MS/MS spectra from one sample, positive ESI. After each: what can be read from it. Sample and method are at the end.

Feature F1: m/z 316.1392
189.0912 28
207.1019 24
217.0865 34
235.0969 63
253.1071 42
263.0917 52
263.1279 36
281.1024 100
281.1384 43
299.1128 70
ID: The ion is C14H22NO7+. (p = 1.00). RT 3.4 min.
Fragment ions: 299.1128: C14H19O7+ (loss of NH3); 281.1024: C14H17O6+ (loss of H2O + NH3); 263.0917: C14H15O5+ (loss of 2 H2O + NH3); 253.1071: C13H17O5+ (loss of CH5NO2); 235.0969: C13H15O4+ (loss of CH7NO3); 217.0865: C13H13O3+ (loss of CH9NO4); 207.1019: C12H15O3+ (loss of C2H7NO4); 189.0912: C12H13O2+ (loss of C2H9NO5)

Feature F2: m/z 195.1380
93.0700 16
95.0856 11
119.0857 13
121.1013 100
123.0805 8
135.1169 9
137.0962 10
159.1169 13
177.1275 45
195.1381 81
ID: The ion is C12H19O2+. (p = 1.00). RT 7.3 min.
Fragment ions: 195.1381: C12H19O2+ precursor; 177.1275: C12H17O+ (loss of H2O); 159.1169: C12H15+ (loss of 2 H2O); 137.0962: C9H13O+ (loss of C3H6O); 135.1169: C10H15+ (loss of C2H4O2); 123.0805: C8H11O+ (loss of C4H8O); 119.0857: C9H11+ (loss of C3H8O2); 95.0856: C7H11+ (loss of C5H8O2); 93.0700: C7H9+ (loss of C5H10O2)

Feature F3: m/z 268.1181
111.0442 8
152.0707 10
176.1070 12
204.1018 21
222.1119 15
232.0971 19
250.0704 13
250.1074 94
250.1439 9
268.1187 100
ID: Likely formula C13H17NO5 ([M+H]+, ion C13H18NO5+). (p = 0.91). RT 1.8 min.
Fragment ions: 268.1187: C13H18NO5+ precursor; 250.1074: C13H16NO4+ (loss of H2O); 232.0971: C13H14NO3+ (loss of 2 H2O); 222.1119: C12H16NO3+ (loss of CH2O2); 204.1018: C12H14NO2+ (loss of CH2O2 + H2O); 176.1070: C11H14NO+ (loss of C2H4O4); 152.0707: C8H10NO2+ (loss of C5H8O3); 111.0442: C6H7O2+ (loss of C7H11NO3)

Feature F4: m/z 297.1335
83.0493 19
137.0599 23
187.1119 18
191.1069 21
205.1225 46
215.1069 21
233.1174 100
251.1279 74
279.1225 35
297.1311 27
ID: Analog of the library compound (CC1C(=O)OC2C1CCC1(C)C(=O)C(=O)C(O)C(C)C21); mass difference +15.9949, +O. Formula C15H20O6, [M+H]+. Treat the relationship as a lead only. RT 5.2 min.
Fragment ions: 297.1311: C15H21O6+ precursor; 279.1225: C15H19O5+ (loss of H2O); 251.1279: C14H19O4+ (loss of CH2O2); 233.1174: C14H17O3+ (loss of CH2O2 + H2O); 215.1069: C14H15O2+ (loss of CH6O4); 205.1225: C13H17O2+ (loss of C2H4O4); 191.1069: C12H15O2+ (loss of C3H6O4); 187.1119: C13H15O+ (loss of C2H6O5); 83.0493: C5H7O+

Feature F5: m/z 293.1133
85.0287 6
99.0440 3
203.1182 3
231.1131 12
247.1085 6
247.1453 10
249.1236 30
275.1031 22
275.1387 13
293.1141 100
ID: The ion is C14H17N2O5+. (p = 0.99). RT 1.4 min.
Fragment ions: 293.1141: C14H17N2O5+ precursor; 275.1031: C14H15N2O4+ (loss of H2O); 249.1236: C13H17N2O3+ (loss of CO2); 247.1085: C13H15N2O3+ (loss of CH2O2); 231.1131: C13H15N2O2+ (loss of CH2O3); 203.1182: C12H15N2O+ (loss of C2H2O4); 99.0440: C5H7O2+ (loss of C9H10N2O3); 85.0287: C4H5O2+

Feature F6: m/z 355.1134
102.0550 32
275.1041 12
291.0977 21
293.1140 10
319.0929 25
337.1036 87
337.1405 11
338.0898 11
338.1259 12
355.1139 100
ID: Likely formula C15H18N2O8 ([M+H]+, ion C15H19N2O8+). (p = 0.84). RT 1.1 min.
Fragment ions: 355.1139: C15H19N2O8+ precursor; 337.1036: C15H17N2O7+ (loss of H2O); 319.0929: C15H15N2O6+ (loss of 2 H2O); 293.1140: C14H17N2O5+ (loss of CH2O3); 291.0977: C14H15N2O5+ (loss of CH2O2 + H2O); 102.0550: C4H8NO2+

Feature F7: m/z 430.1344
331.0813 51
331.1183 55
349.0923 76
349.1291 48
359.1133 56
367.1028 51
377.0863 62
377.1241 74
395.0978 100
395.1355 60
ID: The ion is C18H24NO11+. (p = 0.98). RT 2.4 min.
Fragment ions: 395.0978: C18H19O10+ (loss of H2O + NH3); 377.0863: C18H17O9+ (loss of 2 H2O + NH3); 367.1028: C17H19O9+ (loss of CH5NO2); 349.0923: C17H17O8+ (loss of CH7NO3); 331.0813: C17H15O7+ (loss of CH9NO4)

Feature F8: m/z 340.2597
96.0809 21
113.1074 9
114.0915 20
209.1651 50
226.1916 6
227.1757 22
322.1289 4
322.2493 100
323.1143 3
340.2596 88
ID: The ion is C18H34N3O3+. Likely class: Lactams. (p = 0.98). RT 3.6 min.
Fragment ions: 340.2596: C18H34N3O3+ precursor; 322.2493: C18H32N3O2+ (loss of H2O); 227.1757: C12H23N2O2+ (loss of C6H11NO); 226.1916: C12H24N3O+ (loss of C6H10O2); 209.1651: C12H21N2O+ (loss of C6H13NO2); 114.0915: C6H12NO+; 113.1074: C6H13N2+; 96.0809: C6H10N+

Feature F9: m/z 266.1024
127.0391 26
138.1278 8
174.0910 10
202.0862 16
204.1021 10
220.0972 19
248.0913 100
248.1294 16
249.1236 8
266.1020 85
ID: The ion is C13H16NO5+. (p = 1.00). RT 1.7 min.
Fragment ions: 266.1020: C13H16NO5+ precursor; 248.0913: C13H14NO4+ (loss of H2O); 220.0972: C12H14NO3+ (loss of CH2O2); 204.1021: C12H14NO2+ (loss of CH2O3); 202.0862: C12H12NO2+ (loss of CH2O2 + H2O); 174.0910: C11H12NO+ (loss of C2H4O4); 127.0391: C6H7O3+ (loss of C7H9NO2)

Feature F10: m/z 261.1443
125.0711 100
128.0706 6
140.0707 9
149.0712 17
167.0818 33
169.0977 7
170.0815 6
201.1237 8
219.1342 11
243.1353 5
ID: Likely formula C11H20N2O5 ([M+H]+, ion C11H21N2O5+). (p = 0.91). RT 1.3 min.
Fragment ions: 219.1342: C9H19N2O4+ (loss of C2H2O); 201.1237: C9H17N2O3+ (loss of C2H4O2); 170.0815: C8H12NO3+ (loss of C3H9NO2); 169.0977: C8H13N2O2+ (loss of C3H8O3); 167.0818: C8H11N2O2+ (loss of C3H10O3); 149.0712: C8H9N2O+ (loss of C3H12O4); 140.0707: C7H10NO2+ (loss of C4H11NO3); 128.0706: C6H10NO2+ (loss of C5H11NO3); 125.0711: C6H9N2O+ (loss of C5H12O4)

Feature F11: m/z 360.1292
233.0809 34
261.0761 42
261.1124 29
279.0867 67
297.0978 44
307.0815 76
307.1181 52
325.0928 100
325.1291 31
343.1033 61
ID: The ion is C15H22NO9+. (p = 0.99). RT 2.0 min.
Fragment ions: 343.1033: C15H19O9+ (loss of NH3); 325.0928: C15H17O8+ (loss of H2O + NH3); 307.0815: C15H15O7+ (loss of 2 H2O + NH3); 297.0978: C14H17O7+ (loss of CH5NO2); 279.0867: C14H15O6+ (loss of CH7NO3); 261.0761: C14H13O5+ (loss of CH9NO4); 233.0809: C13H13O4+ (loss of C2H9NO5)

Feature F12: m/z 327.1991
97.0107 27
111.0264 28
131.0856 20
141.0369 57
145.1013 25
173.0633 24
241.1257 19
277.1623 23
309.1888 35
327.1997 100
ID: The ion is C18H31O3S+. (p = 0.95). RT 5.0 min.
Fragment ions: 327.1997: C18H31O3S+ precursor; 309.1888: C18H29O2S+ (loss of H2O); 277.1623: C17H25OS+ (loss of CH6O2); 241.1257: C13H21O2S+ (loss of C5H10O); 173.0633: C8H13O2S+ (loss of C10H18O); 145.1013: C11H13+ (loss of C7H18O3S); 141.0369: C7H9OS+ (loss of C11H22O2); 131.0856: C10H11+ (loss of C8H20O3S); 111.0264: C6H7S+; 97.0107: C5H5S+

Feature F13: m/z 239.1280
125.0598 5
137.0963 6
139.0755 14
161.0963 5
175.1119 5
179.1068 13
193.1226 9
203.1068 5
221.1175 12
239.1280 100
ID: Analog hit: artemisinin | CC1CCC2C(C)C(=O)OC3OC4(C)CCC1C32OO4 | [M+H-H2O]+ | delta -26.0157 | -C2H2. That gives C13H19O4+. Treat the relationship as a lead only. RT 5.4 min.
Fragment ions: 239.1280: C13H19O4+ precursor; 221.1175: C13H17O3+ (loss of H2O); 203.1068: C13H15O2+ (loss of 2 H2O); 193.1226: C12H17O2+ (loss of CH2O2); 179.1068: C11H15O2+ (loss of C2H4O2); 175.1119: C12H15O+ (loss of CH2O2 + H2O); 161.0963: C11H13O+ (loss of C2H6O3); 139.0755: C8H11O2+ (loss of C5H8O2); 137.0963: C9H13O+ (loss of C4H6O3); 125.0598: C7H9O2+ (loss of C6H10O2)

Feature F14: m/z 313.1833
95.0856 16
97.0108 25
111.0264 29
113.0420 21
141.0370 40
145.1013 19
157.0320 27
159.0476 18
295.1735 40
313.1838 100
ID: Best ion formula, uncertain: C17H29O3S+. (p = 0.85). RT 4.1 min.
Fragment ions: 313.1838: C17H29O3S+ precursor; 295.1735: C17H27O2S+ (loss of H2O); 159.0476: C7H11O2S+ (loss of C10H18O); 157.0320: C7H9O2S+ (loss of C10H20O); 145.1013: C11H13+ (loss of C6H16O3S); 141.0370: C7H9OS+ (loss of C10H20O2); 113.0420: C6H9S+; 111.0264: C6H7S+; 97.0108: C5H5S+; 95.0856: C7H11+

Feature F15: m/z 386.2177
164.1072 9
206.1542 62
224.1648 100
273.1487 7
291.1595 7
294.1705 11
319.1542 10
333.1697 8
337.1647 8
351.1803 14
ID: The ion is C19H32NO7+. (p = 0.99). RT 7.6 min.
Fragment ions: 351.1803: C19H27O6+ (loss of H2O + NH3); 337.1647: C18H25O6+ (loss of CH7NO); 333.1697: C19H25O5+ (loss of 2 H2O + NH3); 319.1542: C18H23O5+ (loss of CH9NO2); 294.1705: C16H24NO4+ (loss of C3H8O3); 291.1595: C17H23O4+ (loss of C2H9NO3); 273.1487: C17H21O3+ (loss of C2H11NO4); 224.1648: C13H22NO2+ (loss of C6H10O5); 206.1542: C13H20NO+ (loss of C6H12O6); 164.1072: C10H14NO+

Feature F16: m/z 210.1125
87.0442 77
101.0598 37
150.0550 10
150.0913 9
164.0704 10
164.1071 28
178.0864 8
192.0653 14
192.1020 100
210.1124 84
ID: Likely formula C11H15NO3 ([M+H]+, ion C11H16NO3+). (p = 0.89). RT 2.4 min.
Fragment ions: 210.1124: C11H16NO3+ precursor; 192.1020: C11H14NO2+ (loss of H2O); 178.0864: C10H12NO2+ (loss of CH4O); 164.1071: C10H14NO+ (loss of CH2O2); 164.0704: C9H10NO2+ (loss of C2H6O); 150.0913: C9H12NO+ (loss of C2H4O2); 150.0550: C8H8NO2+ (loss of C3H8O); 101.0598: C5H9O2+ (loss of C6H7NO); 87.0442: C4H7O2+ (loss of C7H9NO)

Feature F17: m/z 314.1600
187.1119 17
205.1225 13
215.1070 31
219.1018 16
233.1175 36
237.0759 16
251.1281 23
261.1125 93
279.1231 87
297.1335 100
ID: Level 3: related to the [M+NH4]+ ion of Ambrosic acid, C=C(C(=O)O)C1CC2(C)C(=O)CCC23OC1CC3C, with +O2 (+31.9898 Da). Likely C15H20O6, observed as [M+NH4]+. Treat the relationship as a lead only. RT 5.1 min.
Fragment ions: 297.1335: C15H21O6+ (loss of NH3); 279.1231: C15H19O5+ (loss of H2O + NH3); 261.1125: C15H17O4+ (loss of 2 H2O + NH3); 251.1281: C14H19O4+ (loss of CH5NO2); 233.1175: C14H17O3+ (loss of CH7NO3); 219.1018: C13H15O3+ (loss of C2H9NO3); 215.1070: C14H15O2+ (loss of CH9NO4); 205.1225: C13H17O2+ (loss of C2H7NO4); 187.1119: C13H15O+ (loss of C2H9NO5)

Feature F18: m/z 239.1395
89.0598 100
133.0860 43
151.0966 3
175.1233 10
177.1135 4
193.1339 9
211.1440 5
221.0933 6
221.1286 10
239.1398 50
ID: The ion is C12H19N2O3+. (p = 0.98). RT 2.0 min.
Fragment ions: 239.1398: C12H19N2O3+ precursor; 221.1286: C12H17N2O2+ (loss of H2O); 211.1440: C11H19N2O2+ (loss of CO); 193.1339: C11H17N2O+ (loss of CH2O2); 175.1233: C11H15N2+ (loss of CH2O2 + H2O)

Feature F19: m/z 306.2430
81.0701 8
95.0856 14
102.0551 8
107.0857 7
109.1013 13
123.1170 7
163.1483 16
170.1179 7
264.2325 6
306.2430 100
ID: The ion is C19H32NO2+. (p = 0.99). RT 6.1 min.
Fragment ions: 306.2430: C19H32NO2+ precursor; 264.2325: C17H30NO+ (loss of C2H2O); 170.1179: C9H16NO2+ (loss of C10H16); 163.1483: C12H19+ (loss of C7H13NO2); 123.1170: C9H15+ (loss of C10H17NO2); 109.1013: C8H13+ (loss of C11H19NO2); 107.0857: C8H11+ (loss of C11H21NO2); 102.0551: C4H8NO2+; 95.0856: C7H11+; 81.0701: C6H9+

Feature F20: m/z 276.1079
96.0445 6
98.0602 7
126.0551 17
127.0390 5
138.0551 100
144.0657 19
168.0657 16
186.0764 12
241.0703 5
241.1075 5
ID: The ion is C11H18NO7+. Likely class: Organooxygen compounds. (p = 1.00). RT 1.6 min.
Fragment ions: 241.0703: C11H13O6+ (loss of H2O + NH3); 186.0764: C8H12NO4+ (loss of C3H6O3); 168.0657: C8H10NO3+ (loss of C3H8O4); 144.0657: C6H10NO3+ (loss of C5H8O4); 138.0551: C7H8NO2+ (loss of C4H10O5); 127.0390: C6H7O3+ (loss of C5H11NO4); 126.0551: C6H8NO2+ (loss of C5H10O5); 98.0602: C5H8NO+ (loss of C6H10O6); 96.0445: C5H6NO+ (loss of C6H12O6)

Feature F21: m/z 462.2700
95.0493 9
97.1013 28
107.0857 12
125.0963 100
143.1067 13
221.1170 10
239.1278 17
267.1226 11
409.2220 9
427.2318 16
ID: Likely formula C22H36O9 ([M+NH4]+, ion C22H40NO9+). (p = 0.99). RT 6.8 min.
Fragment ions: 409.2220: C22H33O7+ (loss of 2 H2O + NH3); 239.1278: C13H19O4+; 221.1170: C13H17O3+; 143.1067: C8H15O2+; 125.0963: C8H13O+; 107.0857: C8H11+; 97.1013: C7H13+; 95.0493: C6H7O+

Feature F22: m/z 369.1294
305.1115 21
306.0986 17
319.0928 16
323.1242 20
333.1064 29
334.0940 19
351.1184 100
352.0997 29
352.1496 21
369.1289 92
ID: The ion is C16H21N2O8+. (p = 0.94). RT 2.1 min.
Fragment ions: 369.1289: C16H21N2O8+ precursor; 351.1184: C16H19N2O7+ (loss of H2O); 323.1242: C15H19N2O6+ (loss of CH2O2); 319.0928: C15H15N2O6+ (loss of CH6O2); 305.1115: C12H19NO8+•

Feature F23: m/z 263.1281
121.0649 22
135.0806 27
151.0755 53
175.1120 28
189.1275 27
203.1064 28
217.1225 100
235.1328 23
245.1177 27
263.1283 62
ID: Level 3: related to the [M+H]+ ion of Terrecyclic Acid, C=C1C(=O)CC2C3CCC(C(=O)O)C12CC3(C)C, with +O -H2 (+13.9793 Da). Likely C15H18O4, observed as [M+H]+. The link is tentative. RT 6.2 min.
Fragment ions: 263.1283: C15H19O4+ precursor; 245.1177: C15H17O3+ (loss of H2O); 235.1328: C14H19O3+ (loss of CO); 217.1225: C14H17O2+ (loss of CH2O2); 203.1064: C13H15O2+ (loss of C2H4O2); 189.1275: C13H17O+ (loss of C2H2O3); 175.1120: C12H15O+ (loss of C3H4O3); 151.0755: C9H11O2+ (loss of C6H8O2); 135.0806: C9H11O+ (loss of C6H8O3); 121.0649: C8H9O+ (loss of C7H10O3)

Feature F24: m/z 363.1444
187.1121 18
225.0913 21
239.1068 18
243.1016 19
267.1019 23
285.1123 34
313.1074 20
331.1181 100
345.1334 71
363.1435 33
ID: The ion is C19H23O7+. (p = 1.00). RT 7.7 min.
Fragment ions: 363.1435: C19H23O7+ precursor; 345.1334: C19H21O6+ (loss of H2O); 331.1181: C18H19O6+ (loss of CH4O); 313.1074: C18H17O5+ (loss of CH6O2); 285.1123: C17H17O4+ (loss of C2H6O3); 267.1019: C17H15O3+ (loss of C2H8O4); 243.1016: C15H15O3+ (loss of C4H8O4); 239.1068: C16H15O2+ (loss of C3H8O5); 225.0913: C15H13O2+ (loss of C4H10O5); 187.1121: C13H15O+ (loss of C6H8O6)

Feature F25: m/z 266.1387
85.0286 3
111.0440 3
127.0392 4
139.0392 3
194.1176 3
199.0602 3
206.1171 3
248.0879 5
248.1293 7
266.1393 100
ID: The ion is C14H20NO4+. (p = 0.99). RT 1.1 min.
Fragment ions: 266.1393: C14H20NO4+ precursor; 248.1293: C14H18NO3+ (loss of H2O); 206.1171: C12H16NO2+ (loss of C2H4O2); 194.1176: C11H16NO2+ (loss of C3H4O2); 139.0392: C7H7O3+ (loss of C7H13NO); 127.0392: C6H7O3+ (loss of C8H13NO); 111.0440: C6H7O2+ (loss of C8H13NO2); 85.0286: C4H5O2+ (loss of C10H15NO2)

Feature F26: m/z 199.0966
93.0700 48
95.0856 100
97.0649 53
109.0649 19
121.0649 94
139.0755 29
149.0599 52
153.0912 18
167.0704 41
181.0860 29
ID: Likely formula C10H14O4 ([M+H]+, ion C10H15O4+). (p = 0.91). RT 4.6 min.
Fragment ions: 181.0860: C10H13O3+ (loss of H2O); 167.0704: C9H11O3+ (loss of CH4O); 153.0912: C9H13O2+ (loss of CH2O2); 149.0599: C9H9O2+ (loss of CH6O2); 139.0755: C8H11O2+ (loss of C2H4O2); 121.0649: C8H9O+ (loss of C2H6O3); 109.0649: C7H9O+ (loss of C3H6O3); 97.0649: C6H9O+ (loss of C4H6O3); 95.0856: C7H11+ (loss of C3H4O4); 93.0700: C7H9+ (loss of C3H6O4)

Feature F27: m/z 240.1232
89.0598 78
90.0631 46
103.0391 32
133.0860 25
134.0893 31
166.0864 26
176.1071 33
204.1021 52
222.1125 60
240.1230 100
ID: Likely formula C12H17NO4 ([M+H]+, ion C12H18NO4+). (p = 0.98). RT 2.3 min.
Fragment ions: 240.1230: C12H18NO4+ precursor; 222.1125: C12H16NO3+ (loss of H2O); 204.1021: C12H14NO2+ (loss of 2 H2O); 176.1071: C11H14NO+ (loss of CH2O2 + H2O); 166.0864: C9H12NO2+ (loss of C3H6O2); 103.0391: C4H7O3+ (loss of C8H11NO); 89.0598: C4H9O2+ (loss of C8H9NO2)

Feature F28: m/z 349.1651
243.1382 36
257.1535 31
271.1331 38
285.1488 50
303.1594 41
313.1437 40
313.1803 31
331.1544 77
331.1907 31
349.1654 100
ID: The ion is C19H25O6+. (p = 1.00). RT 6.3 min.
Fragment ions: 349.1654: C19H25O6+ precursor; 331.1544: C19H23O5+ (loss of H2O); 313.1437: C19H21O4+ (loss of 2 H2O); 303.1594: C18H23O4+ (loss of CH2O2); 285.1488: C18H21O3+ (loss of CH2O2 + H2O); 271.1331: C17H19O3+ (loss of C2H6O3); 257.1535: C17H21O2+ (loss of C2H4O4); 243.1382: C16H19O2+ (loss of C3H6O4)

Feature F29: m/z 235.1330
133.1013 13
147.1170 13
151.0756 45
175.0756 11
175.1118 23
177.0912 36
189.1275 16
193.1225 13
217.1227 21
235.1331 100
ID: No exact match. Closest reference: Dihydroartemisinin, CC1CCC2C(C)C(O)OC3OC4(C)CCC1C32OO4 ([M+H-2H2O]+ 249.1485), shifted by -14.0157 (-CH2). Ion formula C14H19O3+. Treat the relationship as a lead only. RT 7.1 min.
Fragment ions: 235.1331: C14H19O3+ precursor; 217.1227: C14H17O2+ (loss of H2O); 189.1275: C13H17O+ (loss of CH2O2); 177.0912: C11H13O2+ (loss of C3H6O); 175.1118: C12H15O+ (loss of C2H4O2); 151.0756: C9H11O2+ (loss of C5H8O); 147.1170: C11H15+ (loss of C3H4O3)

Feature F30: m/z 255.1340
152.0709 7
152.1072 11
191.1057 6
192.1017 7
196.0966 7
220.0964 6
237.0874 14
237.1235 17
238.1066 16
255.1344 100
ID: The ion is C12H19N2O4+. (p = 0.96). RT 2.0 min.
Fragment ions: 255.1344: C12H19N2O4+ precursor; 237.1235: C12H17N2O3+ (loss of H2O); 220.0964: C12H14NO3+ (loss of H2O + NH3); 196.0966: C10H14NO3+ (loss of C2H5NO); 192.1017: C11H14NO2+ (loss of CH5NO2); 152.1072: C9H14NO+ (loss of C3H5NO3); 152.0709: C8H10NO2+ (loss of C4H9NO2)

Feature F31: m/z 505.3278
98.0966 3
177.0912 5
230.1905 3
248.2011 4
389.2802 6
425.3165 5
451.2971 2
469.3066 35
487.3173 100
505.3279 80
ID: The ion is C28H45N2O6+. (p = 0.97). RT 6.8 min.
Fragment ions: 505.3279: C28H45N2O6+ precursor; 487.3173: C28H43N2O5+ (loss of H2O); 469.3066: C28H41N2O4+ (loss of 2 H2O); 425.3165: C27H41N2O2+ (loss of CH4O4); 389.2802: C23H37N2O3+ (loss of C5H8O3); 177.0912: C11H13O2+

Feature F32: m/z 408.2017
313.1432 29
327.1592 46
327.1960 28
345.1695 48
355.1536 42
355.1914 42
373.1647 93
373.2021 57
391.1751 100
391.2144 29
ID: Likely formula C21H26O7 ([M+NH4]+, ion C21H30NO7+). (p = 0.94). RT 7.1 min.
Fragment ions: 391.1751: C21H27O7+ (loss of NH3); 373.1647: C21H25O6+ (loss of H2O + NH3); 355.1536: C21H23O5+ (loss of 2 H2O + NH3); 345.1695: C20H25O5+ (loss of CH5NO2); 327.1592: C20H23O4+ (loss of CH7NO3); 313.1432: C19H21O4+ (loss of C2H9NO3)

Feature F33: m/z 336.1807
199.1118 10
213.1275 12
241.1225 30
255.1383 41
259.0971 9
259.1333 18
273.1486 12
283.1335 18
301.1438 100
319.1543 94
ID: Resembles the [M+NH4]+ spectrum of 11a-Hydroxy-4,4,9-trimethyl-9-vinyl-1,2,3,4,9,10,11,11a-octahydrodibenzo[c,e]oxepine-5,7-dione (C=CC1(C)C=C2C(=O)OC(=O)C3=C(CCCC3(C)C)C2(O)CC1, m/z 334.2013); the precursor differs by +O -CH2. So [M+NH4]+ of C18H22O5. The scaffold is a hypothesis. RT 6.8 min.
Fragment ions: 319.1543: C18H23O5+ (loss of NH3); 301.1438: C18H21O4+ (loss of H2O + NH3); 283.1335: C18H19O3+ (loss of 2 H2O + NH3); 273.1486: C17H21O3+ (loss of CH5NO2); 255.1383: C17H19O2+ (loss of CH7NO3); 241.1225: C16H17O2+ (loss of C2H9NO3); 199.1118: C14H15O+ (loss of C4H11NO4)

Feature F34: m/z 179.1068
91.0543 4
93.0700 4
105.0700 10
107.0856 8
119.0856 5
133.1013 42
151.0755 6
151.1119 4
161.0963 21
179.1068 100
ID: The ion is C11H15O2+. (p = 1.00). RT 7.3 min.
Fragment ions: 179.1068: C11H15O2+ precursor; 161.0963: C11H13O+ (loss of H2O); 151.1119: C10H15O+ (loss of CO); 151.0755: C9H11O2+ (loss of C2H4); 119.0856: C9H11+ (loss of C2H4O2); 107.0856: C8H11+ (loss of C3H4O2); 105.0700: C8H9+ (loss of C3H6O2); 93.0700: C7H9+ (loss of C4H6O2); 91.0543: C7H7+ (loss of C4H8O2)

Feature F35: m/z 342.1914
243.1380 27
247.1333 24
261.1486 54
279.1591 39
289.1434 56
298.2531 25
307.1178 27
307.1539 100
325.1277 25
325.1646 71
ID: Likely formula C17H24O6 ([M+NH4]+, ion C17H28NO6+). (p = 0.98). RT 6.2 min.
Fragment ions: 325.1646: C17H25O6+ (loss of NH3); 307.1539: C17H23O5+ (loss of H2O + NH3); 289.1434: C17H21O4+ (loss of 2 H2O + NH3); 279.1591: C16H23O4+ (loss of CH5NO2); 261.1486: C16H21O3+ (loss of CH7NO3); 247.1333: C15H19O3+ (loss of C2H9NO3); 243.1380: C16H19O2+ (loss of CH9NO4)

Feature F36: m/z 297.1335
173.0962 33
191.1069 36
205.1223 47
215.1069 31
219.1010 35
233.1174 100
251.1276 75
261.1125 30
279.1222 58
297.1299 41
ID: Likely formula C15H20O6 ([M+H]+, ion C15H21O6+). (p = 0.97). RT 4.6 min.
Fragment ions: 279.1222: C15H19O5+ (loss of H2O); 261.1125: C15H17O4+ (loss of 2 H2O); 251.1276: C14H19O4+ (loss of CH2O2); 233.1174: C14H17O3+ (loss of CH2O2 + H2O); 219.1010: C13H15O3+ (loss of C2H6O3); 215.1069: C14H15O2+ (loss of CH6O4); 205.1223: C13H17O2+ (loss of C2H4O4); 191.1069: C12H15O2+ (loss of C3H6O4); 173.0962: C12H13O+ (loss of C3H8O5)

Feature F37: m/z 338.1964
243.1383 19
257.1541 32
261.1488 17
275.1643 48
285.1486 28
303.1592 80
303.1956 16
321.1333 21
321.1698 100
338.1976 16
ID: Likely formula C18H24O5 ([M+NH4]+, ion C18H28NO5+). (p = 0.97). RT 7.5 min.
Fragment ions: 338.1976: C18H28NO5+ precursor; 321.1698: C18H25O5+ (loss of NH3); 303.1592: C18H23O4+ (loss of H2O + NH3); 285.1486: C18H21O3+ (loss of 2 H2O + NH3); 275.1643: C17H23O3+ (loss of CH5NO2); 261.1488: C16H21O3+ (loss of C2H7NO2); 257.1541: C17H21O2+ (loss of CH7NO3); 243.1383: C16H19O2+ (loss of C2H9NO3)

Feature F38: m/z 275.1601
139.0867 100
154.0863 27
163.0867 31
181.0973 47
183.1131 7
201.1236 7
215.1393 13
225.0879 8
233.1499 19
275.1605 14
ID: The ion is C12H23N2O5+. (p = 0.95). RT 1.9 min.
Fragment ions: 275.1605: C12H23N2O5+ precursor; 233.1499: C10H21N2O4+ (loss of C2H2O); 215.1393: C10H19N2O3+ (loss of C2H4O2); 201.1236: C9H17N2O3+ (loss of C3H6O2); 183.1131: C9H15N2O2+ (loss of C3H8O3); 181.0973: C9H13N2O2+ (loss of C3H10O3); 163.0867: C9H11N2O+ (loss of C3H12O4); 154.0863: C8H12NO2+ (loss of C4H11NO3); 139.0867: C7H11N2O+ (loss of C5H12O4)

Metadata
Source given for the study: Ocean Environmental Samples
MS platform: Q Exactive
Sample metadata: method: Q Exactive
Title: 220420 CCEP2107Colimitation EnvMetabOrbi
